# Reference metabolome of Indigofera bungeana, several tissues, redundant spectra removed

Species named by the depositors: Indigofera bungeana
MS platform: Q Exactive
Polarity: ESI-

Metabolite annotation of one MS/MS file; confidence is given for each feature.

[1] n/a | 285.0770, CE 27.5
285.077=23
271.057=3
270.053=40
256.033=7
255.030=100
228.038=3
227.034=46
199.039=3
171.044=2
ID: Ion formula C16H13O5-; adduct and structure open. Confidence 1.00.
Peaks:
  m/z 227.034 C13H7O4- loss of C3H6O
  m/z 270.053 C15H10O5-•
  m/z 285.077 C16H13O5- (precursor)

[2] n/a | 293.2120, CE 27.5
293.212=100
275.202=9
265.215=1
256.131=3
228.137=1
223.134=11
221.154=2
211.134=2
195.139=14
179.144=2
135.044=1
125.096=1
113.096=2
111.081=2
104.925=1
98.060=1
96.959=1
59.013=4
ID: Ion formula C18H29O3-; adduct and structure open. Confidence 1.00.
Peaks:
  m/z 111.081 C7H11O- loss of C11H18O2
  m/z 113.096 C7H13O- loss of C11H16O2
  m/z 125.096 C8H13O- loss of C10H16O2
  m/z 135.044 C8H7O2- loss of C10H22O
  m/z 179.144 C12H19O- loss of C6H10O2
  m/z 195.139 C12H19O2- loss of C6H10O
  m/z 211.134 C12H19O3- loss of C6H10
  m/z 221.154 C14H21O2- loss of C4H8O
  m/z 223.134 C13H19O3- loss of C5H10
  m/z 275.202 C18H27O2- loss of H2O
  m/z 293.212 C18H29O3- (precursor)

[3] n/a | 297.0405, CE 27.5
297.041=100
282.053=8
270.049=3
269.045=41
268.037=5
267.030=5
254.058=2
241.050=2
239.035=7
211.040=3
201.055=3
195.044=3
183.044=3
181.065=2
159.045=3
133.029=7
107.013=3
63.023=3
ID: Ion formula C16H9O6-; adduct and structure open. Class: Isoflavonoids. Confidence 1.00.
Peaks:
  m/z 183.044 C12H7O2- loss of C4H2O4
  m/z 195.044 C13H7O2- loss of C3H2O4
  m/z 211.040 C13H7O3- loss of C3H2O3
  m/z 241.050 C14H9O4- loss of C2O2
  m/z 268.037 C15H8O5-•
  m/z 269.045 C15H9O5- loss of CO
  m/z 297.041 C16H9O6- (precursor)

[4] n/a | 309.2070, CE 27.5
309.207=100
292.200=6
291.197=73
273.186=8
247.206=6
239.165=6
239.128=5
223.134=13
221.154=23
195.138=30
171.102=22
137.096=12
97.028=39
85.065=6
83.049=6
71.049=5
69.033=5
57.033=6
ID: Ion formula C18H29O4-; adduct and structure open. Confidence 1.00.
Peaks:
  m/z 171.102 C9H15O3- loss of C9H14O
  m/z 195.138 C12H19O2- loss of C6H10O2
  m/z 221.154 C14H21O2- loss of C4H8O2
  m/z 223.134 C13H19O3- loss of C5H10O
  m/z 239.128 C13H19O4- loss of C5H10
  m/z 239.165 C14H23O3- loss of C4H6O
  m/z 247.206 C17H27O- loss of CH2O3
  m/z 273.186 C18H25O2- loss of 2 H2O
  m/z 291.197 C18H27O3- loss of H2O
  m/z 309.207 C18H29O4- (precursor)

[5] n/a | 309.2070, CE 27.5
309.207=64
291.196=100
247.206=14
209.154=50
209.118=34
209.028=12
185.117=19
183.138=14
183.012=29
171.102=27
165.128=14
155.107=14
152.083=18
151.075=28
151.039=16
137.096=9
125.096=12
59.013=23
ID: Ion formula C18H29O4-; adduct and structure open. Confidence 0.99.
Peaks:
  m/z 137.096 C9H13O- loss of C9H16O3
  m/z 151.039 C8H7O3- loss of C10H22O
  m/z 152.083 C9H12O2-•
  m/z 155.107 C9H15O2- loss of C9H14O2
  m/z 165.128 C11H17O- loss of C7H12O3
  m/z 171.102 C9H15O3- loss of C9H14O
  m/z 183.138 C11H19O2- loss of C7H10O2
  m/z 209.118 C12H17O3- loss of C6H12O
  m/z 209.154 C13H21O2- loss of C5H8O2
  m/z 247.206 C17H27O- loss of CH2O3
  m/z 291.196 C18H27O3- loss of H2O
  m/z 309.207 C18H29O4- (precursor)
